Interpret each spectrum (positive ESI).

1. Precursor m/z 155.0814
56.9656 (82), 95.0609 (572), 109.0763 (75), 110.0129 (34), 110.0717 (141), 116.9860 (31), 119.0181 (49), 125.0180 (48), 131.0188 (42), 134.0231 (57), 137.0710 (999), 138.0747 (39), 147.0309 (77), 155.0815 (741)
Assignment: C7H11N2O2+; most likely C7H10N2O2 as [M+H]+. No structure assigned. Estimated probability 0.95. RT 23 s.
Ranked candidates for C7H10N2O2 [M+H]+: 0.10 3-(1-methylimidazol-4-yl)propanoic acid, Cn1cnc(CCC(=O)O)c1; 0.90 something else
Annotated peaks: 95.0609 C5H7N2+ loss of C2H4O2; 109.0763 C6H9N2+ loss of CH2O2; 137.0710 C7H9N2O+ loss of H2O; 155.0815 C7H11N2O2+ precursor

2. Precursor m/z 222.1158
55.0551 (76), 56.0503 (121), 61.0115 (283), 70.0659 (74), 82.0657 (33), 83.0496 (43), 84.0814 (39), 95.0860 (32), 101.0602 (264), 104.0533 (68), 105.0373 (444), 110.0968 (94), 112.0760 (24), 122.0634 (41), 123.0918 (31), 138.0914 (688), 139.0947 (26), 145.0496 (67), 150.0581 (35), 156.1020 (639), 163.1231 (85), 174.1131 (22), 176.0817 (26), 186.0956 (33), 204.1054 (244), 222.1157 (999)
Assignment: C9H20NO3S+; most likely C9H19NO3S as [M+H]+. No structure assigned. Estimated probability 0.98. RT 25 s.
Annotated peaks: 55.0551 C4H7+; 56.0503 C3H6N+; 61.0115 C2H5S+; 70.0659 C4H8N+; 82.0657 C5H8N+; 83.0496 C5H7O+; 84.0814 C5H10N+; 95.0860 C7H11+; 101.0602 C5H9O2+; 104.0533 C4H10NS+; 105.0373 C4H9OS+; 110.0968 C7H12N+; 122.0634 C4H12NOS+; 138.0914 C8H12NO+ loss of CH8O2S; 150.0581 C5H12NO2S+ loss of C4H8O; 156.1020 C8H14NO2+ loss of CH6OS; 186.0956 C9H16NOS+ loss of 2 H2O; 204.1054 C9H18NO2S+ loss of H2O; 222.1157 C9H20NO3S+ precursor

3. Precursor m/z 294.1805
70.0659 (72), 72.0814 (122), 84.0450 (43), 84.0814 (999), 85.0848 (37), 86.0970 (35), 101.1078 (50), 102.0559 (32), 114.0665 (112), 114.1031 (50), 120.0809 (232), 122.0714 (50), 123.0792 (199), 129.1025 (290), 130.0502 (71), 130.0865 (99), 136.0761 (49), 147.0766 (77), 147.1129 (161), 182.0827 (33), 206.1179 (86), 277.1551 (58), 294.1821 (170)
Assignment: C15H24N3O3+; most likely C15H23N3O3 as [M+H]+. No structure assigned. Estimated probability 0.74. RT 27 s.
Ranked candidates for C15H23N3O3 [M+H]+: 0.49 Lysylphenylalanine, NCCCCC(N)C(=O)NC(Cc1ccccc1)C(=O)O; 0.51 something else
Annotated peaks: 70.0659 C4H8N+; 72.0814 C4H10N+; 84.0450 C4H6NO+; 84.0814 C5H10N+; 101.1078 C5H13N2+; 114.0665 C4H8N3O+; 114.1031 C5H12N3+; 120.0809 C8H10N+; 122.0714 C6H8N3+; 123.0792 C6H9N3+•; 129.1025 C6H13N2O+; 130.0502 C5H8NO3+; 130.0865 C6H12NO2+; 136.0761 C8H10NO+; 147.0766 C5H11N2O3+; 147.1129 C6H15N2O2+; 206.1179 C12H16NO2+ loss of C3H8N2O; 277.1551 C15H21N2O3+ loss of NH3; 294.1821 C15H24N3O3+ precursor

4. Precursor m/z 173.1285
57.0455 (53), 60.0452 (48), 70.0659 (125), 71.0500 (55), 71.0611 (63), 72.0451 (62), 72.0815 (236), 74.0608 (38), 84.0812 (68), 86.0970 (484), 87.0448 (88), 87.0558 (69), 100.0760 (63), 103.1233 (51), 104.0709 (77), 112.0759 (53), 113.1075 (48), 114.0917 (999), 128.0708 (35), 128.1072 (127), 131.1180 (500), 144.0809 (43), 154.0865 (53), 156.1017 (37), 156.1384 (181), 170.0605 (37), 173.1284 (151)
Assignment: Ion formula C8H17N2O2+; adduct and structure open. Estimated probability 1.00. RT 29 s.
Annotated peaks: 57.0455 C2H5N2+; 60.0452 C2H6NO+; 70.0659 C4H8N+; 71.0500 C4H7O+; 71.0611 C3H7N2+; 72.0451 C3H6NO+; 72.0815 C4H10N+; 84.0812 C5H10N+ loss of C3H7NO2; 86.0970 C5H12N+ loss of C3H5NO2; 87.0448 C4H7O2+ loss of C4H10N2; 87.0558 C3H7N2O+ loss of C5H10O; 100.0760 C5H10NO+ loss of C3H7NO; 103.1233 C5H15N2+ loss of C3H2O2; 104.0709 C4H10NO2+ loss of C4H7N; 112.0759 C6H10NO+ loss of C2H7NO; 113.1075 C6H13N2+ loss of C2H4O2; 114.0917 C6H12NO+ loss of C2H5NO; 128.1072 C7H14NO+ loss of CH3NO; 131.1180 C6H15N2O+ loss of C2H2O; 173.1284 C8H17N2O2+ precursor

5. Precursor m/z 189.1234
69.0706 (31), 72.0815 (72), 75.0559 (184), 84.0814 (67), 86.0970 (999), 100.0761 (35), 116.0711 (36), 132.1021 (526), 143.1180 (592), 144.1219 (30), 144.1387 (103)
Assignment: C8H17N2O3+; most likely C8H16N2O3 as [M+H]+. No structure assigned. Estimated probability 0.97. RT 32 s.
Ranked candidates for C8H16N2O3 [M+H]+: 0.14 Gly-Ile, CCC(C)C(NC(=O)CN)C(=O)O; 0.07 Gly-Leu, CC(C)CC(NC(=O)CN)C(=O)O; 0.79 something else
Annotated peaks: 72.0815 C4H10N+; 75.0559 C2H7N2O+; 84.0814 C5H10N+; 86.0970 C5H12N+; 132.1021 C6H14NO2+ loss of C2H3NO; 143.1180 C7H15N2O+ loss of CH2O2

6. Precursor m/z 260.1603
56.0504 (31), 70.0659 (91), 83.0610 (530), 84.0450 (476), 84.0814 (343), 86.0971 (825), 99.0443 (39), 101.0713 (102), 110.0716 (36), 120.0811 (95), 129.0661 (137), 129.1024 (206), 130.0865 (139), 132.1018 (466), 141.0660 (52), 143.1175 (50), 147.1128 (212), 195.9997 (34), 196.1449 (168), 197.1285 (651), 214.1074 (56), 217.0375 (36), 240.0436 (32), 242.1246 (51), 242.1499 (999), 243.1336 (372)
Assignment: C11H22N3O4+; most likely C11H21N3O4 as [M+H]+. No structure assigned. Estimated probability 0.96. RT 33 s.
Ranked candidates for C11H21N3O4 [M+H]+: 0.10 Gln-Ile, CCC(C)C(NC(=O)C(N)CCC(N)=O)C(=O)O; 0.06 Gln-Leu, CC(C)CC(NC(=O)C(N)CCC(N)=O)C(=O)O; 0.84 something else
Annotated peaks: 70.0659 C4H8N+; 83.0610 C4H7N2+; 84.0450 C4H6NO+; 84.0814 C5H10N+; 86.0971 C5H12N+; 101.0713 C4H9N2O+; 120.0811 C8H10N+; 129.0661 C5H9N2O2+; 129.1024 C6H13N2O+; 130.0865 C6H12NO2+; 132.1018 C6H14NO2+; 141.0660 C6H9N2O2+; 143.1175 C7H15N2O+; 147.1128 C6H15N2O2+; 196.1449 C10H18N3O+ loss of CH2O2 + H2O; 197.1285 C10H17N2O2+ loss of CH5NO2; 214.1074 C10H16NO4+ loss of CH6N2; 242.1499 C11H20N3O3+ loss of H2O; 243.1336 C11H19N2O4+ loss of NH3

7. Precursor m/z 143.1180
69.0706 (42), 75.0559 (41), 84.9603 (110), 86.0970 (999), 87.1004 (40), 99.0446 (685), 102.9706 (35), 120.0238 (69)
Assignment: Ion formula C7H15N2O+; adduct and structure open. May be an in-source fragment. Estimated probability 0.97. RT 34 s.
Annotated peaks: 69.0706 C5H9+ loss of C2H6N2O; 75.0559 C2H7N2O+ loss of C5H8; 86.0970 C5H12N+ loss of C2H3NO

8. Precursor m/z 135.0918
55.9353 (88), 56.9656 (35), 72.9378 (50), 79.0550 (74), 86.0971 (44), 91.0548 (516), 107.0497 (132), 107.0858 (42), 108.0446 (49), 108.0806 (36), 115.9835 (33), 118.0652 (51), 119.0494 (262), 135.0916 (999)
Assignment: Ion formula C8H11N2+; adduct and structure open. Estimated probability 0.99. RT 35 s.
Annotated peaks: 79.0550 C6H7+ loss of C2H4N2; 91.0548 C7H7+ loss of CH4N2; 108.0806 C7H10N+ loss of HCN; 118.0652 C8H8N+ loss of NH3; 135.0916 C8H11N2+ precursor

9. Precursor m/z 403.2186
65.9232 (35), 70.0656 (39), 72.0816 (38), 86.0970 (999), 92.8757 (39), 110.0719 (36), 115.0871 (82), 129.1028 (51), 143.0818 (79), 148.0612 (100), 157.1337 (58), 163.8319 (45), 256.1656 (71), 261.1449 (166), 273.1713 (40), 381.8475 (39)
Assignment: C17H31N4O7+; most likely C17H30N4O7 as [M+H]+. No structure assigned. Estimated probability 0.97. RT 35 s.
Annotated peaks: 86.0970 C5H12N+; 115.0871 C5H11N2O+; 129.1028 C6H13N2O+; 143.0818 C6H11N2O2+; 148.0612 C5H10NO4+; 157.1337 C8H17N2O+; 256.1656 C12H22N3O3+; 261.1449 C11H21N2O5+

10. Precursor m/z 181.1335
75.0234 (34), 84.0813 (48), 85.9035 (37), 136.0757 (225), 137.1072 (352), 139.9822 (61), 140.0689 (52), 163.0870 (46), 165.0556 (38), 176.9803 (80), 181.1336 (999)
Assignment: Ion formula C10H17N2O+; adduct and structure open. Estimated probability 0.90. RT 36 s.
Annotated peaks: 84.0813 C5H10N+ loss of C5H7NO; 136.0757 C8H10NO+ loss of C2H7N; 137.1072 C8H13N2+ loss of C2H4O; 181.1336 C10H17N2O+ precursor

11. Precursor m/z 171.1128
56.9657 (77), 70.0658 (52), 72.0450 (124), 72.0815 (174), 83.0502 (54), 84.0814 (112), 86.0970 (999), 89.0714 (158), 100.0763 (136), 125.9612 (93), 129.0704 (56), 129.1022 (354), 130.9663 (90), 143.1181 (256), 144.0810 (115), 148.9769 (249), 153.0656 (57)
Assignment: Ion formula C8H15N2O2+; adduct and structure open. Estimated probability 1.00. RT 36 s.
Annotated peaks: 70.0658 C4H8N+; 72.0450 C3H6NO+ loss of C5H9NO; 72.0815 C4H10N+ loss of C4H5NO2; 83.0502 C5H7O+ loss of C3H8N2O; 84.0814 C5H10N+ loss of C3H5NO2; 86.0970 C5H12N+ loss of C3H3NO2; 89.0714 C3H9N2O+ loss of C5H6O; 100.0763 C5H10NO+ loss of C3H5NO; 129.1022 C6H13N2O+ loss of C2H2O; 143.1181 C7H15N2O+ loss of CO

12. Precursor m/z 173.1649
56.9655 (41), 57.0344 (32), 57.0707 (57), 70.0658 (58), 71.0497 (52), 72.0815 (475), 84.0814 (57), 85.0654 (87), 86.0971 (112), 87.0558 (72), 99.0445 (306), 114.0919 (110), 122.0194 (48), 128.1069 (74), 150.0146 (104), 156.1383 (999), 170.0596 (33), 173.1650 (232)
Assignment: C9H21N2O+; most likely C9H20N2O as [M+H]+. No structure assigned. Estimated probability 0.94. RT 37 s.
Annotated peaks: 57.0707 C4H9+; 70.0658 C4H8N+; 71.0497 C4H7O+; 72.0815 C4H10N+; 84.0814 C5H10N+ loss of C4H11NO; 85.0654 C5H9O+ loss of C4H12N2; 86.0971 C5H12N+ loss of C4H9NO; 87.0558 C3H7N2O+ loss of C6H14; 114.0919 C6H12NO+ loss of C3H9N; 128.1069 C7H14NO+ loss of C2H7N; 156.1383 C9H18NO+ loss of NH3; 173.1650 C9H21N2O+ precursor

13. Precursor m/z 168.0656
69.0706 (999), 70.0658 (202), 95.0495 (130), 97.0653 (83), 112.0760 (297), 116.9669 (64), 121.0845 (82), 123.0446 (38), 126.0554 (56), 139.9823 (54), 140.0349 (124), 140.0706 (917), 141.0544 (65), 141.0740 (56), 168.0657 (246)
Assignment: Ion formula C8H10NO3+; adduct and structure open. Estimated probability 0.99. RT 39 s.
Annotated peaks: 69.0706 C5H9+ loss of C3HNO3; 70.0658 C4H8N+ loss of C4H2O3; 95.0495 C6H7O+ loss of C2H3NO2; 97.0653 C6H9O+ loss of C2HNO2; 112.0760 C6H10NO+ loss of C2O2; 126.0554 C6H8NO2+ loss of C2H2O; 140.0349 C6H6NO3+ loss of C2H4; 140.0706 C7H10NO2+ loss of CO; 141.0544 C7H9O3+ loss of HCN; 168.0657 C8H10NO3+ precursor

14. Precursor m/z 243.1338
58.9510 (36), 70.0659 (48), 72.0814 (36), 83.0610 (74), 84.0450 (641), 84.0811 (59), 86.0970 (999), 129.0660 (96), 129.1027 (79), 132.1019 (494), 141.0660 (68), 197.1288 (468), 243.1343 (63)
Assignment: Ion formula C11H19N2O4+; adduct and structure open. Estimated probability 1.00. RT 40 s.
Annotated peaks: 70.0659 C4H8N+; 83.0610 C4H7N2+; 84.0450 C4H6NO+; 84.0811 C5H10N+; 86.0970 C5H12N+; 129.0660 C5H9N2O2+; 129.1027 C6H13N2O+; 132.1019 C6H14NO2+; 141.0660 C6H9N2O2+; 197.1288 C10H17N2O2+ loss of CH2O2; 243.1343 C11H19N2O4+ precursor

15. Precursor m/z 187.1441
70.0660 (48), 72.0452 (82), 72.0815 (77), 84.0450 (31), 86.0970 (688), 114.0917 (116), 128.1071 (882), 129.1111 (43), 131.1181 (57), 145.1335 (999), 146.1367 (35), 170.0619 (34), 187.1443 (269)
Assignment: N-(5-acetamidopentyl)acetamide, C9H18N2O2, [M+H]+, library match (level 2). SMILES CC(=O)NCCCCCNC(C)=O. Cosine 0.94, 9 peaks. RT 41 s.
Annotated peaks: 72.0452 C3H6NO+; 72.0815 C4H10N+; 86.0970 C5H12N+; 114.0917 C6H12NO+ loss of C3H7NO; 128.1071 C7H14NO+ loss of C2H5NO; 131.1181 C6H15N2O+ loss of C3H4O; 145.1335 C7H17N2O+ loss of C2H2O; 187.1443 C9H19N2O2+ precursor

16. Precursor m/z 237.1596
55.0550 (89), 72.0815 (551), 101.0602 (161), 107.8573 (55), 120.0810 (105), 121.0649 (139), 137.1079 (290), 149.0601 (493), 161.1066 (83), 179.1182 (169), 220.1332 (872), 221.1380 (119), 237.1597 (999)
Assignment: Ion formula C13H21N2O2+; adduct and structure open. Estimated probability 1.00. RT 42 s.
Ranked candidates for C13H20N2O2 [M+H]+: 0.14 N-(4-aminobutyl)-3-(4-hydroxyphenyl)propanimidic acid, NCCCCNC(=O)CCc1ccc(O)cc1; 0.11 N-(4-aminobutyl)-3-(2-hydroxyphenyl)propanamide, NCCCCNC(=O)CCc1ccccc1O; 0.04 methyl 4-[(4-aminobutylamino)methyl]benzoate, COC(=O)c1ccc(CNCCCCN)cc1; 0.71 something else
Annotated peaks: 55.0550 C4H7+; 72.0815 C4H10N+; 101.0602 C5H9O2+; 120.0810 C8H10N+; 121.0649 C8H9O+; 137.1079 C8H13N2+; 149.0601 C9H9O2+ loss of C4H12N2; 179.1182 C10H15N2O+ loss of C3H6O; 220.1332 C13H18NO2+ loss of NH3; 237.1597 C13H21N2O2+ precursor

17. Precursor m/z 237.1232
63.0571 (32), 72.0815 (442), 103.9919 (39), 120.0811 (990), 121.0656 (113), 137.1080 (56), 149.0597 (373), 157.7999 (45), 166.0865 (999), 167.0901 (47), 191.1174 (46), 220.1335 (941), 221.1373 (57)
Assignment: C12H17N2O3+; most likely C12H16N2O3 as [M+H]+. No structure assigned. Estimated probability 0.99. RT 51 s.
Ranked candidates for C12H16N2O3 [M+H]+: 0.16 Ala-phe, CC(N)C(=O)NC(Cc1ccccc1)C(=O)O; 0.10 beta-Ala-Phe, NCCC(=O)NC(Cc1ccccc1)C(=O)O; 0.03 2-[[2-(methylamino)acetyl]amino]-3-phenylpropanoic acid, CNCC(=O)NC(Cc1ccccc1)C(=O)O (in silico); 0.71 something else
Annotated peaks: 72.0815 C4H10N+; 120.0811 C8H10N+; 121.0656 C8H9O+; 137.1080 C8H13N2+; 149.0597 C9H9O2+ loss of C3H8N2O; 166.0865 C9H12NO2+ loss of C3H5NO; 191.1174 C11H15N2O+ loss of CH2O2

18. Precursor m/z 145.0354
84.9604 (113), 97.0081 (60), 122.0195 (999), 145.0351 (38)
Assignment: Not annotated. RT 76 s.

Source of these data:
Organism: Rattus norvegicus
Mass spectrometer: Q Exactive
Study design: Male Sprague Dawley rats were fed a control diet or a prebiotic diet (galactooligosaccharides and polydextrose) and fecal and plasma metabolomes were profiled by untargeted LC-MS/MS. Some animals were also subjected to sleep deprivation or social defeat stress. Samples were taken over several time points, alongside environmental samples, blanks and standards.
Run details: time: time point 3; sleep: ad libitum; treatment: prebiotic diet (GOS and polydextrose); latitude and longitude as deposited: 42.06 N, 87.67 W; extract: methanol-water methanol-water (1:1); material: feces; method: C18 reverse phase, positive mode, Q Exactive; strain: Sprague Dawley
Project: ONR Primary - Stool and Plasma
